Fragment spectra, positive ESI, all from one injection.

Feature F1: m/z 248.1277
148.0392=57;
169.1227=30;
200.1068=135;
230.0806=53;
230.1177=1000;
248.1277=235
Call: Tentative composition C14H18NO3+. Eluted at 129 s.
Peak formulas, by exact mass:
248.1277 = precursor
230.1177 = C14H16NO2+
200.1068 = C13H14NO+
148.0392 = C8H6NO2+

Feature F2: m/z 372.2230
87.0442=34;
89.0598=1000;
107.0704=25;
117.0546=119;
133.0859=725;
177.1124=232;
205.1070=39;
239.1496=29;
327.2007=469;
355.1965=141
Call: Likely formula C15H30O9 ([M+NH4]+, ion C15H34NO9+). Eluted at 131 s.
Peak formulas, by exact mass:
355.1965 = C15H31O9+
327.2007 = C14H31O8+
177.1124 = C8H17O4+
133.0859 = C6H13O3+
117.0546 = C5H9O3+
89.0598 = C4H9O2+
Ranked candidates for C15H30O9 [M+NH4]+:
22% O=COCCOCCOCCOCCOCCOCCOCCO (in silico)
5% O=C(O)CCOCCOCCOCCOCCOCCOCCO
73% other

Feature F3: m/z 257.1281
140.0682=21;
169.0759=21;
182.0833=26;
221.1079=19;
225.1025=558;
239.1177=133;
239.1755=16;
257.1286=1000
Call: Composition C15H17N2O2+; not identified further. Class: Harmala alkaloids. Eluted at 132 s.
Peak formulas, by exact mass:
257.1286 = precursor
239.1177 = C15H15N2O+
225.1025 = C14H13N2O+

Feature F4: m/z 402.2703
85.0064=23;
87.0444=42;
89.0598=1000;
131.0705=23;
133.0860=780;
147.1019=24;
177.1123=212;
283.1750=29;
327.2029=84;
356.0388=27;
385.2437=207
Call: Likely formula C17H36O9 ([M+NH4]+, ion C17H40NO9+). Class: Organooxygen compounds. Eluted at 132 s.
Peak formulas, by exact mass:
385.2437 = C17H37O9+
327.2029 = C14H31O8+
177.1123 = C8H17O4+
133.0860 = C6H13O3+
89.0598 = C4H9O2+
87.0444 = C4H7O2+
Ranked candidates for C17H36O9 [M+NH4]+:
23% COCCOCCOCCOCCOCCOCCOCCOCCO
6% OCCOCCOCCOCCCOCCOCCOCCOCCO (in silico)
3% OCCOCCOCCCOCCOCCOCCOCCOCCO (in silico)
68% other

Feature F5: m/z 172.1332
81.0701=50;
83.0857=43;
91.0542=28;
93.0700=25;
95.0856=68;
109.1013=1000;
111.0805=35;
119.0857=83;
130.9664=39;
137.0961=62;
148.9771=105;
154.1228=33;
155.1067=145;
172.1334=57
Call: Likely formula C9H14O2 ([M+NH4]+, ion C9H18NO2+). Eluted at 133 s.
Peak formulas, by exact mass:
172.1334 = precursor
155.1067 = C9H15O2+
137.0961 = C9H13O+
119.0857 = C9H11+
109.1013 = C8H13+
95.0856 = C7H11+
83.0857 = C6H11+
81.0701 = C6H9+

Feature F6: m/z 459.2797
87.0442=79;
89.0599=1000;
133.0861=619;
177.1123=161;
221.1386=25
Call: Best structure, with high confidence: decaethylene glycol, OCCOCCOCCOCCOCCOCCOCCOCCOCCOCCO (C20H42O11, [M+H]+). Class: Organooxygen compounds. Eluted at 134 s.
Peak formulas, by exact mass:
177.1123 = C8H17O4+
133.0861 = C6H13O3+
89.0599 = C4H9O2+
87.0442 = C4H7O2+
Ranked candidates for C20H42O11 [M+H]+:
92% decaethylene glycol, OCCOCCOCCOCCOCCOCCOCCOCCOCCOCCO
8% other

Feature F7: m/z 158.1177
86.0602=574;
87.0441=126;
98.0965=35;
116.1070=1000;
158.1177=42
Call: Likely formula C8H15NO2 ([M+H]+, ion C8H16NO2+). Eluted at 135 s.
Peak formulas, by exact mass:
158.1177 = precursor
116.1070 = C6H14NO+
87.0441 = C4H7O2+
86.0602 = C4H8NO+

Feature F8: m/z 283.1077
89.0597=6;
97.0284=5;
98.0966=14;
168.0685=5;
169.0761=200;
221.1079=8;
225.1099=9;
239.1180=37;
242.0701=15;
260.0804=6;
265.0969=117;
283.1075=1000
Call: Likely formula C16H14N2O3 ([M+H]+, ion C16H15N2O3+). Eluted at 136 s.
Peak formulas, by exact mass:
283.1075 = precursor
265.0969 = C16H13N2O2+
239.1180 = C15H15N2O+
221.1079 = C15H13N2+
169.0761 = C11H9N2+

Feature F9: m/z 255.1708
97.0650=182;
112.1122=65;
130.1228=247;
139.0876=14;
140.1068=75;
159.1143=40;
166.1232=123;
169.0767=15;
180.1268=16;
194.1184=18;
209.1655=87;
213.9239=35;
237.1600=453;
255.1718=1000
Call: Likely formula C13H22N2O3 ([M+H]+, ion C13H23N2O3+). Class: Carboxylic acids and derivatives. Eluted at 137 s.
Peak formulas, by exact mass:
255.1718 = precursor
237.1600 = C13H21N2O2+
209.1655 = C12H21N2O+
166.1232 = C10H16NO+
140.1068 = C8H14NO+
130.1228 = C7H16NO+
112.1122 = C7H14N+
97.0650 = C6H9O+

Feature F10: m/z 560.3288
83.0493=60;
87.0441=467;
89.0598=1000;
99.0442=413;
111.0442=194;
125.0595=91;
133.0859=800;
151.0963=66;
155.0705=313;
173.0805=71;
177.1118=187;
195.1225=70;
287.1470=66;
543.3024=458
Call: Likely formula C24H46O13 ([M+NH4]+, ion C24H50NO13+). Eluted at 139 s.
Peak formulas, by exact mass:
543.3024 = C24H47O13+
195.1225 = C8H19O5+
177.1118 = C8H17O4+
173.0805 = C8H13O4+
155.0705 = C8H11O3+
151.0963 = C6H15O4+
133.0859 = C6H13O3+
125.0595 = C7H9O2+
111.0442 = C6H7O2+
99.0442 = C5H7O2+
89.0598 = C4H9O2+
87.0441 = C4H7O2+
83.0493 = C5H7O+

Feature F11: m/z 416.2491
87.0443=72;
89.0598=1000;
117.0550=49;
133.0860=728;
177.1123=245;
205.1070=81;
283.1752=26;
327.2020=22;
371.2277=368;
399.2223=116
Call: Likely formula C17H34O10 ([M+NH4]+, ion C17H38NO10+). Eluted at 139 s.
Peak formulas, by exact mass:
399.2223 = C17H35O10+
371.2277 = C16H35O9+
205.1070 = C9H17O5+
177.1123 = C8H17O4+
133.0860 = C6H13O3+
117.0550 = C5H9O3+
89.0598 = C4H9O2+
87.0443 = C4H7O2+
Ranked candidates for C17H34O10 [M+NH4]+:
20% O=COCCOCCOCCOCCOCCOCCOCCOCCO (in silico)
80% other

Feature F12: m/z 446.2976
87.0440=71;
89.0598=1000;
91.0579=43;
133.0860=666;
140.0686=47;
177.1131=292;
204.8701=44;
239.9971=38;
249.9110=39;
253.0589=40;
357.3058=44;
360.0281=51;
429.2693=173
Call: Likely formula C19H40O10 ([M+NH4]+, ion C19H44NO10+). Eluted at 139 s.
Peak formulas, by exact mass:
429.2693 = C19H41O10+
177.1131 = C8H17O4+
133.0860 = C6H13O3+
89.0598 = C4H9O2+
87.0440 = C4H7O2+
Ranked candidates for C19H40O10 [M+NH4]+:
27% CC(O)COCCOCCOCCOCCOCCOCCOCCOCCO
9% CC(CO)OCCOCCOCCOCCOCCOCCOCCOCCO (in silico)
7% nonaethylene glycol monomethyl ether, COCCOCCOCCOCCOCCOCCOCCOCCOCCO
4% OCCCOCCOCCOCCOCCOCCOCCOCCOCCO (in silico)
53% other

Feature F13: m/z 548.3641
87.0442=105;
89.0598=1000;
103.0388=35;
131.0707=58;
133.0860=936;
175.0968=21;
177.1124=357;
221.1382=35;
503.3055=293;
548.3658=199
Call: Likely formula C24H50O12 ([M+NH4]+, ion C24H54NO12+). Class: Organooxygen compounds. Eluted at 140 s.
Peak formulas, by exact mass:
548.3658 = precursor
503.3055 = C22H47O12+
177.1124 = C8H17O4+
133.0860 = C6H13O3+
131.0707 = C6H11O3+
89.0598 = C4H9O2+
87.0442 = C4H7O2+
Ranked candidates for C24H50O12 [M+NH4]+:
13% CCOCCOCCOCCOCCOCCOCCOCCOCCOCCOCCOCCO (in silico)
87% other

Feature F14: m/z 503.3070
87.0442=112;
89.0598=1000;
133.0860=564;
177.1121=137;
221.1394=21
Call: Level 2: undecaethylene glycol | C22H46O12 | [M+H]+ | OCCOCCOCCOCCOCCOCCOCCOCCOCCOCCOCCO. Belongs to Organic oxygen compounds > Organooxygen compounds. Co-elutes with F13, which gives this ion as a fragment: possibly formed in the source. Eluted at 140 s.
Peak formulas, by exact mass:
221.1394 = C10H21O5+
177.1121 = C8H17O4+
133.0860 = C6H13O3+
89.0598 = C4H9O2+
87.0442 = C4H7O2+

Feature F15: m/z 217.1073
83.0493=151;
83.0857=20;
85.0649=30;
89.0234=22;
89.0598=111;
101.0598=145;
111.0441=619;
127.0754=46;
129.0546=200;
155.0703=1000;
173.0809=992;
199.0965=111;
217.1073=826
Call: Composition C10H17O5+; not identified further. Eluted at 141 s.
Peak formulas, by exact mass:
217.1073 = precursor
199.0965 = C10H15O4+
173.0809 = C8H13O4+
155.0703 = C8H11O3+
129.0546 = C6H9O3+
127.0754 = C7H11O2+
111.0441 = C6H7O2+
101.0598 = C5H9O2+
89.0598 = C4H9O2+
83.0493 = C5H7O+

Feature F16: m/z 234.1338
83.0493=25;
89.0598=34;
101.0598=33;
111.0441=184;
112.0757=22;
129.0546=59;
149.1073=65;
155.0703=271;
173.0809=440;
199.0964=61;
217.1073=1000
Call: Composition C10H20NO5+; not identified further. Eluted at 142 s.
Peak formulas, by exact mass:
217.1073 = C10H17O5+
199.0964 = C10H15O4+
173.0809 = C8H13O4+
155.0703 = C8H11O3+
129.0546 = C6H9O3+
111.0441 = C6H7O2+

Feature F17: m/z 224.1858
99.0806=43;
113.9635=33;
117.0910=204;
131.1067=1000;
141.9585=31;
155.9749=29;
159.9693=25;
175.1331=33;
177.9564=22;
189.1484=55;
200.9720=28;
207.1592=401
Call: Likely formula C10H22O4 ([M+NH4]+, ion C10H26NO4+). Eluted at 142 s.
Peak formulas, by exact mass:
207.1592 = C10H23O4+
189.1484 = C10H21O3+
131.1067 = C7H15O2+
117.0910 = C6H13O2+
99.0806 = C6H11O+
Ranked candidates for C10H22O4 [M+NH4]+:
8% COCC(C)OCC(C)OCC(C)O
7% 3-[3-(3-methoxypropoxy)propoxy]propan-1-ol, COCCCOCCCOCCCO
7% 1-[1-(2-methoxypropoxy)propan-2-yloxy]propan-2-ol, COC(C)COCC(C)OCC(C)O
3% 1-[2-(2-methoxypropoxy)propoxy]propan-2-ol, COC(C)COC(C)COCC(C)O
75% other

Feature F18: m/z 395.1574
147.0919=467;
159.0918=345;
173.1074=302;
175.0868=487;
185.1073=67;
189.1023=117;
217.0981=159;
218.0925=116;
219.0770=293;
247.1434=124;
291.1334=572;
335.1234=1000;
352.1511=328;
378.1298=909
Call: Likely formula C17H22N4O7 ([M+H]+, ion C17H23N4O7+). Eluted at 143 s.
Peak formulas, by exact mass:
378.1298 = C17H20N3O7+
352.1511 = C16H22N3O6+
335.1234 = C16H19N2O6+
291.1334 = C15H19N2O4+
247.1434 = C14H19N2O2+
219.0770 = C11H11N2O3+
218.0925 = C11H12N3O2+
217.0981 = C12H13N2O2+
189.1023 = C11H13N2O+
185.1073 = C12H13N2+
175.0868 = C10H11N2O+
173.1074 = C11H13N2+
159.0918 = C10H11N2+
147.0919 = C9H11N2+
Ranked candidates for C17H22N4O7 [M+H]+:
11% Cc1cc2nc(C(=O)NC(N)=O)c(=O)n(CC(O)C(O)C(O)CO)c2cc1C (in silico)
89% other

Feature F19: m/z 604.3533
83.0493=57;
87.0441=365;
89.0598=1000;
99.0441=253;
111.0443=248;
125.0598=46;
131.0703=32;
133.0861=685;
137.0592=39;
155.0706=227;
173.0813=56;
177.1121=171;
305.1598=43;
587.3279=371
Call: Likely formula C26H50O14 ([M+NH4]+, ion C26H54NO14+). Eluted at 143 s.
Peak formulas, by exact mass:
587.3279 = C26H51O14+
305.1598 = C14H25O7+
177.1121 = C8H17O4+
173.0813 = C8H13O4+
155.0706 = C8H11O3+
133.0861 = C6H13O3+
125.0598 = C7H9O2+
111.0443 = C6H7O2+
99.0441 = C5H7O2+
89.0598 = C4H9O2+
87.0441 = C4H7O2+
83.0493 = C5H7O+

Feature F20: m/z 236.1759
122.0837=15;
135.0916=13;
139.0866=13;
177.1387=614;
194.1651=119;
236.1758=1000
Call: Composition C13H22N3O+; not identified further. Eluted at 144 s.
Peak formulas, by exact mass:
236.1758 = precursor
194.1651 = C11H20N3+
177.1387 = C11H17N2+

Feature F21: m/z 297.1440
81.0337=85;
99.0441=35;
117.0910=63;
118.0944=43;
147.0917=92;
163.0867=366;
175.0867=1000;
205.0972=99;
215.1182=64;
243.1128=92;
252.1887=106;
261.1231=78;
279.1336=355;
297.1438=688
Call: Likely formula C14H20N2O5 ([M+H]+, ion C14H21N2O5+). Class: Benzimidazoles. Eluted at 144 s.
Peak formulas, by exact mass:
297.1438 = precursor
279.1336 = C14H19N2O4+
261.1231 = C14H17N2O3+
243.1128 = C14H15N2O2+
215.1182 = C13H15N2O+
205.0972 = C11H13N2O2+
175.0867 = C10H11N2O+
163.0867 = C9H11N2O+
147.0917 = C9H11N2+
117.0910 = C6H13O2+
81.0337 = C5H5O+
Ranked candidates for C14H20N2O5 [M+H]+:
16% Cc1cc2[nH]c(=O)n(CC(O)C(O)C(O)CO)c2cc1C (in silico)
84% other

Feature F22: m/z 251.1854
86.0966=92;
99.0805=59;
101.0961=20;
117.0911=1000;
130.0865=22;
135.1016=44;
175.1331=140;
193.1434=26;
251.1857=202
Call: Likely formula C12H26O5 ([M+H]+, ion C12H27O5+). Class: Organooxygen compounds. Eluted at 145 s.
Peak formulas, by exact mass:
251.1857 = precursor
175.1331 = C9H19O3+
135.1016 = C6H15O3+
117.0911 = C6H13O2+
99.0805 = C6H11O+
Ranked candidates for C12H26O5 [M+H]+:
29% CC(O)COCC(C)OC(C)COCC(C)O
18% Tetrapropylene glycol, CC(O)COC(C)COC(C)COC(C)CO
17% CC(O)COC(C)COCC(C)OCC(C)O
9% 1-[2-[2-(2-hydroxypropoxy)propoxy]propoxy]propan-2-ol, CC(O)COCC(C)OCC(C)OCC(C)O
9% 3-[3-[3-(3-hydroxypropoxy)propoxy]propoxy]propan-1-ol, OCCCOCCCOCCCOCCCO
18% other

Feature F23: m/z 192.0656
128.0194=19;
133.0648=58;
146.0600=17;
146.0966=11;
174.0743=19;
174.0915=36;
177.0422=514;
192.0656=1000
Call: Likely formula C10H9NO3 ([M+H]+, ion C10H10NO3+). Eluted at 146 s.
Peak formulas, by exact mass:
192.0656 = precursor
177.0422 = C9H7NO3+•
133.0648 = C9H9O+
Ranked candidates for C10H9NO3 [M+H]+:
13% 3-hydroxy-4-methoxy-1H-quinolin-2-one, COc1c(O)c(=O)[nH]c2ccccc12
11% 7-hydroxy-6-methoxy-1H-quinolin-2-one, COc1cc2ccc(O)nc2cc1O
6% 4-hydroxy-3-methoxy-1H-quinolin-2-one, COc1c(O)c2ccccc2[nH]c1=O
5% 8-hydroxy-4-methoxy-1H-quinolin-2-one, COc1cc(O)nc2c(O)cccc12 (in silico)
65% other

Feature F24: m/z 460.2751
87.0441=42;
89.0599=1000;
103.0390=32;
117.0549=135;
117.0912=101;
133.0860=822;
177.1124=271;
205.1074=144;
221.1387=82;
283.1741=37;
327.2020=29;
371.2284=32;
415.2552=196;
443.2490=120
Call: Likely formula C19H38O11 ([M+NH4]+, ion C19H42NO11+). Class: Carboxylic acids and derivatives. Eluted at 146 s.
Peak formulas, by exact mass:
443.2490 = C19H39O11+
415.2552 = C18H39O10+
221.1387 = C10H21O5+
205.1074 = C9H17O5+
177.1124 = C8H17O4+
133.0860 = C6H13O3+
117.0912 = C6H13O2+
117.0549 = C5H9O3+
89.0599 = C4H9O2+
87.0441 = C4H7O2+
Ranked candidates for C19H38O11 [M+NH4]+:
18% O=COCCOCCOCCOCCOCCOCCOCCOCCOCCO (in silico)
12% O=C(O)CCOCCOCCOCCOCCOCCOCCOCCOCCO
70% other

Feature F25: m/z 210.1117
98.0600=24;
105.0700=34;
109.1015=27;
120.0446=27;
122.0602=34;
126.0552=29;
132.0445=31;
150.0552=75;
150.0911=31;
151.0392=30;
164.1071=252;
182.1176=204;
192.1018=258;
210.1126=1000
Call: Likely formula C11H15NO3 ([M+H]+, ion C11H16NO3+). Eluted at 148 s.
Peak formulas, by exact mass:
210.1126 = precursor
192.1018 = C11H14NO2+
182.1176 = C10H16NO2+
164.1071 = C10H14NO+
151.0392 = C8H7O3+
150.0911 = C9H12NO+
150.0552 = C8H8NO2+
132.0445 = C8H6NO+
126.0552 = C6H8NO2+
122.0602 = C7H8NO+
120.0446 = C7H6NO+
109.1015 = C8H13+
105.0700 = C8H9+
98.0600 = C5H8NO+

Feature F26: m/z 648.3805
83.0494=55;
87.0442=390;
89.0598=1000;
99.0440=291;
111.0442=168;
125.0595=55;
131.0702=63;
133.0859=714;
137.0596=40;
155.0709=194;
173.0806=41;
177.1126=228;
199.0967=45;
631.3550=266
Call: Likely formula C28H54O15 ([M+NH4]+, ion C28H58NO15+). Eluted at 148 s.
Peak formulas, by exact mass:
631.3550 = C28H55O15+
199.0967 = C10H15O4+
177.1126 = C8H17O4+
173.0806 = C8H13O4+
155.0709 = C8H11O3+
137.0596 = C8H9O2+
133.0859 = C6H13O3+
131.0702 = C6H11O3+
125.0595 = C7H9O2+
111.0442 = C6H7O2+
99.0440 = C5H7O2+
89.0598 = C4H9O2+
87.0442 = C4H7O2+
83.0494 = C5H7O+
Ranked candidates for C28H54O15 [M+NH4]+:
14% OCCOCCOCCOCCOCCOCCOC1COC2C(OCCOCCOCCOCCOCCO)COC12 (in silico)
86% other

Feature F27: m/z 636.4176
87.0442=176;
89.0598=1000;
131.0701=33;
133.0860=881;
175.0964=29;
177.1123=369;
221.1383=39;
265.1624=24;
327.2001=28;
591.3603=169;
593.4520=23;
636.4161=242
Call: Likely formula C28H58O14 ([M+NH4]+, ion C28H62NO14+). Class: Organooxygen compounds. Eluted at 149 s.
Peak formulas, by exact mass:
636.4161 = precursor
591.3603 = C26H55O14+
177.1123 = C8H17O4+
133.0860 = C6H13O3+
89.0598 = C4H9O2+
87.0442 = C4H7O2+
Ranked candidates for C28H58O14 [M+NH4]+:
19% CCOCCOCCOCCOCCOCCOCCOCCOCCOCCOCCOCCOCCOCCO
13% OCCOCCOCCOCCOCCOCCOCCCCOCCOCCOCCOCCOCCOCCO (in silico)
68% other

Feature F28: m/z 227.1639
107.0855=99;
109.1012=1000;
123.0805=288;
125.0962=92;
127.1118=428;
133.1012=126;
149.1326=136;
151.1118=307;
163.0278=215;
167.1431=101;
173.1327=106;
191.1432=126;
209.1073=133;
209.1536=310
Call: Composition C13H23O3+; not identified further. Eluted at 152 s.
Peak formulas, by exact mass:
209.1536 = C13H21O2+
191.1432 = C13H19O+
173.1327 = C13H17+
167.1431 = C11H19O+
151.1118 = C10H15O+
149.1326 = C11H17+
133.1012 = C10H13+
127.1118 = C8H15O+
125.0962 = C8H13O+
123.0805 = C8H11O+
109.1012 = C8H13+
107.0855 = C8H11+

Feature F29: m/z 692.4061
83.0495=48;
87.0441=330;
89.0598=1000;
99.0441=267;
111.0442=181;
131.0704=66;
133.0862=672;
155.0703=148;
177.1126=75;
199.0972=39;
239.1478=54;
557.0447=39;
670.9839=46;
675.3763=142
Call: Likely formula C30H58O16 ([M+NH4]+, ion C30H62NO16+). Eluted at 152 s.
Peak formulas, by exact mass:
675.3763 = C30H59O16+
239.1478 = C10H23O6+
177.1126 = C8H17O4+
155.0703 = C8H11O3+
133.0862 = C6H13O3+
131.0704 = C6H11O3+
111.0442 = C6H7O2+
99.0441 = C5H7O2+
89.0598 = C4H9O2+
87.0441 = C4H7O2+
83.0495 = C5H7O+

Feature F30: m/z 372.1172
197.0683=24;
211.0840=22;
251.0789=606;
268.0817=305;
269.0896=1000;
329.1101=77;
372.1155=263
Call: Composition C16H19N3NaO6+; not identified further. This ion alone may not settle the call. Eluted at 152 s.
Peak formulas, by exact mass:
372.1155 = precursor
329.1101 = C15H18N2NaO5+
269.0896 = C13H14N2NaO3+
268.0817 = C12H14NO6+
251.0789 = C13H12N2NaO2+

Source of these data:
Organism or sample type: Amycolatopsis
Instrument: Q-Exactive
Preparation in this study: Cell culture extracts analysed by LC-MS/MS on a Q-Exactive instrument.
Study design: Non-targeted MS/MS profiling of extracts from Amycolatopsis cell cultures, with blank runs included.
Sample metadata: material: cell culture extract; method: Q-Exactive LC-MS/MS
Dataset: Amycolatopsis Extracts
